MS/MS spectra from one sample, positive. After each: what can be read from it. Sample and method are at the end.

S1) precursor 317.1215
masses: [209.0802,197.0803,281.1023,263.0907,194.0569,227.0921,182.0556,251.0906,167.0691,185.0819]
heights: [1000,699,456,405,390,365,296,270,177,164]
annotation: ["C11H13O4+","C10H13O4+",null,"C14H15O5+ loss of 3 H2O","C10H10O4+•",null,"C9H10O4+•","C13H15O5+ loss of CH6O3","C9H11O3+",null]
Result: Likely formula C14H20O8 ([M+H]+, ion C14H21O8+). (p = 0.98). Eluted at 1.9 min.

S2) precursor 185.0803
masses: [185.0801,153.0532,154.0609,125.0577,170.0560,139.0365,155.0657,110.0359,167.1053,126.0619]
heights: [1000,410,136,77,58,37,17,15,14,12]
annotation: ["C9H13O4+ precursor","C8H9O3+ loss of CH4O","C8H10O3+•",null,"C8H10O4+•",null,null,null,null,null]
Result: C9H12O4, seen as [M+H]+. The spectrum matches 3,4,5-Trimethoxyphenol, COc1cc(O)cc(OC)c1OC (MSI level 2). Isomers are not excluded. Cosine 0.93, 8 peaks. Eluted at 2.0 min.

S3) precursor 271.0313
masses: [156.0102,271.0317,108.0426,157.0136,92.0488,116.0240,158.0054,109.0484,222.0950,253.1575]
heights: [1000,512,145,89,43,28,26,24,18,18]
annotation: ["C6H6NO2S+","C9H11N4O2S2+ precursor","C4H4N4+•",null,"C6H6N+",null,null,null,null,null]
Result: sulfamethizole, C9H10N4O2S2, [M+H]+, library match (level 2). SMILES Cc1nnc(NS(=O)(=O)c2ccc(N)cc2)s1. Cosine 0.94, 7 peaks. Eluted at 2.1 min.

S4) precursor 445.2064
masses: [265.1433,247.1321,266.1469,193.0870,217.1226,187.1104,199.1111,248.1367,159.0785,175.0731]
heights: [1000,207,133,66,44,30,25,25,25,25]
annotation: [null,"C15H19O3+",null,null,null,"C13H15O+","C14H15O+",null,null,null]
Result: [M+H]+ of C21H32O10; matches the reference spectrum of CC(C=CC1(O)C2(C)COC1(C)CC(OC1OC(CO)C(O)C(O)C1O)C2)=CC(=O)O. Isomers are not excluded. Eluted at 2.3 min.

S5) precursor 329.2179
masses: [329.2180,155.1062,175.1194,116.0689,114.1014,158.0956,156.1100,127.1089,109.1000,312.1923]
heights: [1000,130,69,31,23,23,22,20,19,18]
annotation: ["C15H29N4O4+ precursor","C9H15O2+",null,null,"C5H12N3+","C11H12N+",null,null,"C8H13+",null]
Result: Likely formula C15H28N4O4 ([M+H]+, ion C15H29N4O4+). Likely class: Carboxylic acids and derivatives. (p = 0.93). Eluted at 2.7 min.

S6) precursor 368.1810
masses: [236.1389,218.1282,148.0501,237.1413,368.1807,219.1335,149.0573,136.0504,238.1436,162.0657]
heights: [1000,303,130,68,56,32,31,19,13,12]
annotation: ["C12H18N3O2+","C12H16N3O+","C7H6N3O+",null,"C17H26N3O6+ precursor",null,null,null,null,null]
Result: Likely formula C17H25N3O6 ([M+H]+, ion C17H26N3O6+). (p = 0.97). Eluted at 2.7 min.
Ranked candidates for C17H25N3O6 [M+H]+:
  CCCCCC(O)c1cnc2ccn(C3OC(CO)C(O)C3O)c(=O)n12 (in silico) 15%
  none of these 85%

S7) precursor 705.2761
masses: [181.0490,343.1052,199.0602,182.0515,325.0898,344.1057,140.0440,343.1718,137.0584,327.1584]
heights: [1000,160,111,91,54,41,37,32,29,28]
annotation: ["C9H9O4+",null,null,null,"C15H17O8+",null,null,null,null,null]
Result: Ion formula C35H45O15+; adduct and structure open. (p = 1.00). Eluted at 3.3 min.

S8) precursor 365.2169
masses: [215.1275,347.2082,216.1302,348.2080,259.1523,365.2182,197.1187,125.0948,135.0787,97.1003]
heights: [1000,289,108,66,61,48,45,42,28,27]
annotation: ["C11H19O4+",null,null,null,"C13H23O5+","C17H33O8+ precursor",null,"C8H13O+",null,null]
Result: Ion formula C17H33O8+; adduct and structure open. This ion alone may not settle the call. (p = 0.93). Eluted at 3.4 min.

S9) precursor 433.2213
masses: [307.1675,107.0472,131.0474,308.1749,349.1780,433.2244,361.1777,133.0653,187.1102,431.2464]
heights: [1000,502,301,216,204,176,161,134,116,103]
annotation: ["C21H23O2+",null,null,"C21H24O2+•","C23H25O3+ loss of CH8O4","C24H33O7+ precursor","C24H25O3+ loss of H8O4",null,"C13H15O+",null]
Result: Likely formula C24H32O7 ([M+H]+, ion C24H33O7+). (p = 0.95). Eluted at 3.5 min.

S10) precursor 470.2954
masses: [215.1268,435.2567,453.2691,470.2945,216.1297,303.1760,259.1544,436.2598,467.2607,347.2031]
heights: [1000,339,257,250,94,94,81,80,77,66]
annotation: ["C11H19O4+","C21H39O9+ loss of H2O + NH3",null,"C21H44NO10+ precursor",null,null,null,null,null,null]
Result: Likely formula C21H40O10 ([M+NH4]+, ion C21H44NO10+). (p = 0.95). Eluted at 3.6 min.
Ranked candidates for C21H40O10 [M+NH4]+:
  O=C(O)CCCCCCCC(=O)OCCOCCOCCOCCOCCOCCO (in silico) 17%
  none of these 83%

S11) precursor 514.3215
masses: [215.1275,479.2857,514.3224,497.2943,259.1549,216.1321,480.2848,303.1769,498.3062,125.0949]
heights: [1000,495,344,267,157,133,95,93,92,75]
annotation: ["C11H19O4+",null,"C23H48NO11+ precursor","C23H45O11+ loss of NH3","C16H21NO2+•",null,null,null,null,"C8H13O+"]
Result: Likely formula C23H44O11 ([M+NH4]+, ion C23H48NO11+). (p = 0.91). Eluted at 3.6 min.
Ranked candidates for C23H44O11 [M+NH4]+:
  O=C(O)CCCCCCCC(=O)OCCOCCOCCOCCOCCOCCOCCO (in silico) 20%
  none of these 80%

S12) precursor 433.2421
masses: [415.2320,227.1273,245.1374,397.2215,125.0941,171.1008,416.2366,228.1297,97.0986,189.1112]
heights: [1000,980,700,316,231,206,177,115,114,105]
annotation: ["C21H35O8+ loss of H2O","C12H19O4+","C12H21O5+","C21H33O7+ loss of 2 H2O",null,"C9H15O3+",null,null,null,"C9H17O4+"]
Result: Best ion formula, uncertain: C21H37O9+. Eluted at 4.2 min.

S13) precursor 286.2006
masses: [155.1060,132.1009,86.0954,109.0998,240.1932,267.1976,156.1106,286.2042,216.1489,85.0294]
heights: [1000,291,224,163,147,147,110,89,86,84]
annotation: ["C9H15O2+","C6H14NO2+","C5H12N+","C8H13+",null,null,null,null,null,null]
Result: Ion formula C15H28NO4+; adduct and structure open. (p = 0.99). Eluted at 4.3 min.

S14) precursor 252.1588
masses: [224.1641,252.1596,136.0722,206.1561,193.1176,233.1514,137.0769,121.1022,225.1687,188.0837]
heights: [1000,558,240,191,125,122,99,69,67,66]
annotation: ["C13H22NO2+ loss of CO","C14H22NO3+ precursor",null,null,null,null,null,null,null,null]
Result: Ion formula C14H22NO3+; adduct and structure open. (p = 0.98). Eluted at 4.4 min.

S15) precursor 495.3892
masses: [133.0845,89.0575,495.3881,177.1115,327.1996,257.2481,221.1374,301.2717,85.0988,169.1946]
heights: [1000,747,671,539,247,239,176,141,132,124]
annotation: ["C6H13O3+",null,"C26H55O8+ precursor","C8H17O4+","C14H31O8+",null,"C10H21O5+","C18H37O3+",null,"C12H25+"]
Result: Likely formula C26H54O8 ([M+H]+, ion C26H55O8+). (p = 0.98). Eluted at 6.4 min.
Ranked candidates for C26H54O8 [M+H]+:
  Dodecylheptaglycol, CCCCCCCCCCCCOCCOCCOCCOCCOCCOCCOCCO 48%
  none of these 52%

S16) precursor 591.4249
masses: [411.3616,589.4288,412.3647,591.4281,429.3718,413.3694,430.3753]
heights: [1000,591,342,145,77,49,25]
annotation: ["C29H47O+",null,null,"C35H59O7+ precursor","C29H49O2+",null,null]
Result: Likely formula C35H58O7 ([M+H]+, ion C35H59O7+). (p = 0.95). Eluted at 7.0 min.
Ranked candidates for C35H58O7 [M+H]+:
  CCC(CCC(C)C1CCC2C3C(=O)C=C4CC(OC5OC(CO)C(O)C(O)C5O)CCC4(C)C3CCC12C)C(C)C 47%
  none of these 53%

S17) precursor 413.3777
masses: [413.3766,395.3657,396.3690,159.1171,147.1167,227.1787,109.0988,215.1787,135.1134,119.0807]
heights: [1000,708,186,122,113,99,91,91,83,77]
annotation: ["C29H49O+ precursor","C29H47+ loss of H2O",null,null,"C11H15+","C17H23+",null,"C16H23+",null,null]
Result: Ion formula C29H49O+; adduct and structure open. (p = 1.00). Eluted at 7.7 min.
